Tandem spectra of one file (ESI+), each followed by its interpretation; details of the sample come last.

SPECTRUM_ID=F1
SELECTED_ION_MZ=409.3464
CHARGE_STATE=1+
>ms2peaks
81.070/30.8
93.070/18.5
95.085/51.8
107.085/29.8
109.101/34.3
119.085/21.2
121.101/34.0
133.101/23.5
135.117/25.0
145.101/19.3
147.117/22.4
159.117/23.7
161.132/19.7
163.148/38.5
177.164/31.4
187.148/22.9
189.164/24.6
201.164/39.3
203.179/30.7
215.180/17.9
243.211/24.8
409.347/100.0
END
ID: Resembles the [M+H]+ spectrum of 17(21)-Hopen-6-one (CC(C)C1=C2CCC3(C)C(CCC4C5(C)CCCC(C)(C)C5C(=O)CC43C)C2(C)CC1, m/z 425.3778); the precursor differs by -CH4. Likely C29H44O, observed as [M+H]+. The scaffold is a hypothesis. Eluted at 6.8 min.

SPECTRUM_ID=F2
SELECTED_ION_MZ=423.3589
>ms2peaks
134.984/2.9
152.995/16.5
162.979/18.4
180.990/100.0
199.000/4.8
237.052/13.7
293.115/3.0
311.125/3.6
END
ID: No annotation. Eluted at 7.3 min.

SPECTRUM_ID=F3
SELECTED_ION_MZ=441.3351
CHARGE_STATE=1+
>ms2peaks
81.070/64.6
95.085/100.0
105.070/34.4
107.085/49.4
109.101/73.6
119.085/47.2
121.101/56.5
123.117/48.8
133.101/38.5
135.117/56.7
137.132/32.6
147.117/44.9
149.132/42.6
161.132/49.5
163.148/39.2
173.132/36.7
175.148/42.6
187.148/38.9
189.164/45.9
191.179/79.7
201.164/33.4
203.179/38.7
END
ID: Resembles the [M+H-H2O]+ spectrum of Ursolic acid (CC1CCC2(C(=O)O)CCC3(C)C(=CCC4C5(C)CCC(O)C(C)(C)C5CCC43C)C2C1C, m/z 439.3571); the precursor differs by +O -CH2. Ion formula C29H45O3+. The scaffold is a hypothesis. Eluted at 7.4 min.

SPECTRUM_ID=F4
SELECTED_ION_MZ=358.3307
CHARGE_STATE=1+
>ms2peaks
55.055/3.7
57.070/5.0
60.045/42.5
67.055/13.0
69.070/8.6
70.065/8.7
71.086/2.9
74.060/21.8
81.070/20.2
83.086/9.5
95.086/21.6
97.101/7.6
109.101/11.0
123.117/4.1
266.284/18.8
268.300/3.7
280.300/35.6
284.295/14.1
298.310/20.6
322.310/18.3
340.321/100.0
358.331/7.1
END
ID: [M+H]+ of Cer 21:0;O2, C21H43NO3. Confidence 0.94. Eluted at 7.4 min.

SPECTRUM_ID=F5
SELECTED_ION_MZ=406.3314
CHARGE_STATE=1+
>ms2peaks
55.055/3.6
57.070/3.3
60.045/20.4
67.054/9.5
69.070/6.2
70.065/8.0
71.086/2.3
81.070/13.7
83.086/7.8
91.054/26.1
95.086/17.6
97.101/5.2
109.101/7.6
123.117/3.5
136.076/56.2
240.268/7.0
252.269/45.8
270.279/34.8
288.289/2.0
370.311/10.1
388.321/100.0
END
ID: Likely formula C25H43NO3 ([M+H]+, ion C25H44NO3+). Confidence 0.99. Eluted at 7.5 min.
Candidates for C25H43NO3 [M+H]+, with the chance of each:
  CC(C)CCCCCCCCCCCC(O)C(CO)NC(=O)Cc1ccccc1 (in silico), p=0.12
  CCCCCCCCCCCCCCC(O)C(CO)NC(=O)Cc1ccccc1 (in silico), p=0.11
  something else, p=0.77

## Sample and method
Source given for the study: environmental samples
Instrument: Q Exactive
Preparation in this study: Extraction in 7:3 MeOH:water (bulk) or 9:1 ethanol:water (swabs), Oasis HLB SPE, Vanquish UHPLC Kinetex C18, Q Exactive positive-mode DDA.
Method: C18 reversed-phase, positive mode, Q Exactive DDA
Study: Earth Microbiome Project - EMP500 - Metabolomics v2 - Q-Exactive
